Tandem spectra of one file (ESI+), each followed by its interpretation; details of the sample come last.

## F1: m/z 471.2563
70.065	100	C4H8N+
72.081	27	C4H10N+
84.044	11	C4H6NO+
84.081	10	C5H10N+
86.096	42	C5H12N+
87.055	14	C3H7N2O+
101.071	12	C4H9N2O+
110.071	14	C5H8N3+
129.102	20	C6H13N2O+
131.118	12	C6H15N2O+
146.092	10	C5H12N3O2+
147.076	11	C5H11N2O3+
155.082	11	C7H11N2O2+
169.097	20	C8H13N2O2+
171.113	14	C8H15N2O2+
187.108	38	C8H15N2O3+
215.139	18	C10H19N2O3+
229.154	12	C11H21N2O3+
230.113	62	C9H16N3O4+
244.129	27	C10H18N3O4+
244.165	13	C11H22N3O3+
258.145	18	C11H20N3O4+
Result: Likely formula C20H34N6O7 ([M+H]+, ion C20H35N6O7+). Likely class: Polypeptides. Observed at 2.2 min.

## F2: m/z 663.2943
70.065	4
74.060	10	C3H8NO+
84.044	4	C4H6NO+
86.096	100	C5H12N+
133.061	22	C4H9N2O3+
136.076	5	C8H10NO+
147.076	4	C5H11N2O3+
199.071	6	C8H11N2O4+
200.139	4	C9H18N3O2+
201.123	8	C9H17N2O3+
203.066	13	C7H11N2O5+
216.098	12	C8H14N3O4+
217.082	18	C8H13N2O5+
228.134	12	C10H18N3O3+
234.108	23	C8H16N3O5+
244.129	6	C10H18N3O4+
286.103	4	C11H16N3O6+
304.114	9	C11H18N3O7+
315.166	6
331.124	10
400.146	5
418.157	7
Result: Likely formula C25H42N8O13 ([M+H]+, ion C25H43N8O13+). Observed at 2.2 min.

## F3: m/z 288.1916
55.055	3
60.056	1
70.065	5	C4H8N+
72.081	100	C4H10N+
73.084	1
86.096	6	C5H12N+
171.149	61	C9H19N2O+ (loss of C4H7NO3)
172.152	2
175.119	2
185.165	3
189.123	13	C8H17N2O3+ (loss of C5H9NO)
199.144	8	C10H19N2O2+ (loss of C3H7NO2)
Result: Likely formula C13H25N3O4 ([M+H]+, ion C13H26N3O4+). Likely class: Polypeptides. Observed at 2.2 min.
Chance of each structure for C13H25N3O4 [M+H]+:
  0.27 Val-Val-Ala, CC(NC(=O)C(NC(=O)C(N)C(C)C)C(C)C)C(=O)O
  0.07 Val-Ala-Val, CC(NC(=O)C(N)C(C)C)C(=O)NC(C(=O)O)C(C)C
  0.66 not listed

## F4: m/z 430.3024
70.065	26	C4H8N+
72.081	18	C4H10N+
84.044	5	C4H6NO+
84.081	14	C5H10N+
86.096	100	C5H12N+
101.107	4
110.071	3
129.102	40	C6H13N2O+
130.086	16	C6H12NO2+
143.118	38	C7H15N2O+
147.076	4
147.113	57	C6H15N2O2+
171.113	42	C8H15N2O2+
173.092	5	C7H13N2O3+
173.128	15	C8H17N2O2+
203.102	8	C8H15N2O4+
211.119	6	C9H15N4O2+
242.186	8	C12H24N3O2+ (loss of C8H16N2O3)
244.165	5	C11H22N3O3+ (loss of C9H18N2O2)
245.168	5
260.197	50	C12H26N3O3+ (loss of C8H14N2O2)
430.302	17	C20H40N5O5+ precursor
Result: Likely formula C20H39N5O5 ([M+H]+, ion C20H40N5O5+). Likely class: Polypeptides. Observed at 2.2 min.

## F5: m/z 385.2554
70.065	32	C4H8N+
86.096	27	C5H12N+
112.087	15	C5H10N3+
113.071	5	C5H9N2O+
115.087	8	C5H11N2O+
116.071	19	C5H10NO2+
157.108	19	C6H13N4O+
175.119	9	C6H15N4O2+
185.103	9	C7H13N4O2+
211.143	7	C11H19N2O2+ (loss of C6H14N4O2)
229.155	24	C11H21N2O3+ (loss of C6H12N4O)
237.134	5	C11H17N4O2+ (loss of C6H16N2O2)
253.166	100	C12H21N4O2+ (loss of C5H12N2O2)
254.161	15	C11H20N5O2+ (loss of C6H13NO2)
255.145	16	C11H19N4O3+ (loss of C6H14N2O)
270.192	27	C12H24N5O2+ (loss of C5H9NO2)
272.171	17	C11H22N5O3+ (loss of C6H11NO)
288.203	82	C12H26N5O3+ (loss of C5H7NO)
326.207	9	C16H28N3O4+ (loss of CH5N3)
367.245	7	C17H31N6O3+ (loss of H2O)
368.229	15	C17H30N5O4+ (loss of NH3)
385.255	100	C17H33N6O4+ precursor
Result: Likely formula C17H32N6O4 ([M+H]+, ion C17H33N6O4+). Observed at 2.2 min.

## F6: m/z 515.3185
70.065	20	C4H8N+
84.081	12	C5H10N+
86.096	4	C5H12N+
101.107	6	C5H13N2+
110.071	3
129.102	24	C6H13N2O+
130.086	5	C6H12NO2+
141.102	4	C7H13N2O+
147.113	24	C6H15N2O2+
169.097	5	C8H13N2O2+
173.128	24	C8H17N2O2+
201.123	38	C9H17N2O3+
209.128	2
226.155	21	C11H20N3O2+
227.139	3
229.154	2
244.165	100	C11H22N3O3+
245.169	5
255.146	2
272.160	5	C12H22N3O4+
315.202	17	C14H27N4O4+
515.320	8	C23H43N6O7+ precursor
Result: Likely formula C23H42N6O7 ([M+H]+, ion C23H43N6O7+). Likely class: Polypeptides. Observed at 2.2 min.

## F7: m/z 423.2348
70.065	28	C4H8N+
72.081	4
84.045	3
84.081	6	C5H10N+
86.096	11	C5H12N+
110.071	42	C5H8N3+
120.081	6	C8H10N+
129.102	4	C6H13N2O+
130.050	4
138.066	6	C6H8N3O+
162.102	6	C9H12N3+
166.061	43	C7H8N3O2+
207.124	17	C10H15N4O+
223.155	24	C11H19N4O+
235.119	100	C11H15N4O2+ (loss of C8H16N2O3)
236.122	4
251.150	25	C12H19N4O2+ (loss of C7H12N2O3)
322.187	5	C15H24N5O3+ (loss of C4H7NO2)
326.182	18	C14H24N5O4+ (loss of C5H7NO)
336.166	6	C15H22N5O4+ (loss of C4H9NO)
348.202	5	C17H26N5O3+ (loss of C2H5NO2)
423.233	4	C19H31N6O5+ precursor
Result: Likely formula C19H30N6O5 ([M+H]+, ion C19H31N6O5+). Likely class: Polypeptides. Observed at 2.3 min.
Chance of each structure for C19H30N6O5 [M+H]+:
  0.19 CC(C)CC(NC(=O)C(Cc1cnc[nH]1)NC(=O)C1CCCN1)C(=O)NCC(=O)O (in silico)
  0.05 CCC(C)C(NC(=O)C(Cc1cnc[nH]1)NC(=O)C1CCCN1)C(=O)NCC(=O)O (in silico)
  0.76 not listed

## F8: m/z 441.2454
70.065	11	C4H8N+
72.081	4	C4H10N+
86.096	3
110.071	100	C5H8N3+
147.076	5	C5H11N2O3+
152.082	3
156.077	4
159.113	10	C7H15N2O2+
179.092	4
180.076	4	C8H10N3O2+
187.108	8	C8H15N2O3+
195.087	4	C8H11N4O2+
197.103	8	C8H13N4O2+
207.087	5	C9H11N4O2+
209.140	6	C10H17N4O+
225.098	44	C9H13N4O3+
244.129	16	C10H18N3O4+ (loss of C9H15N3O2)
276.145	15	C13H18N5O2+ (loss of C6H15NO4)
288.145	7	C13H22NO6+ (loss of C6H11N5)
306.155	4
324.167	6	C14H22N5O4+ (loss of C5H11NO2)
423.234	7	C19H31N6O5+ (loss of H2O)
Result: Likely formula C19H32N6O6 ([M+H]+, ion C19H33N6O6+). Likely class: Polypeptides. Observed at 2.3 min.
Chance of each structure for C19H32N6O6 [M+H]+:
  0.13 CC(C)C(NC(=O)C(NC(=O)C(CO)NC(=O)C(N)Cc1cnc[nH]1)C(C)C)C(=O)O (in silico)
  0.87 not listed

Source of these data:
Source given for the study: Mammalia
MS platform: Q Exactive
Study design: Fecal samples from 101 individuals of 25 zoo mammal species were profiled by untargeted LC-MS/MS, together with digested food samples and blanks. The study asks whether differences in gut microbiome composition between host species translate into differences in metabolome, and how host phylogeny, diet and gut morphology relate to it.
Material: in vitro digested food
Extract: 50% methanol
Method: LC-MS/MS, Q Exactive, DDA
Data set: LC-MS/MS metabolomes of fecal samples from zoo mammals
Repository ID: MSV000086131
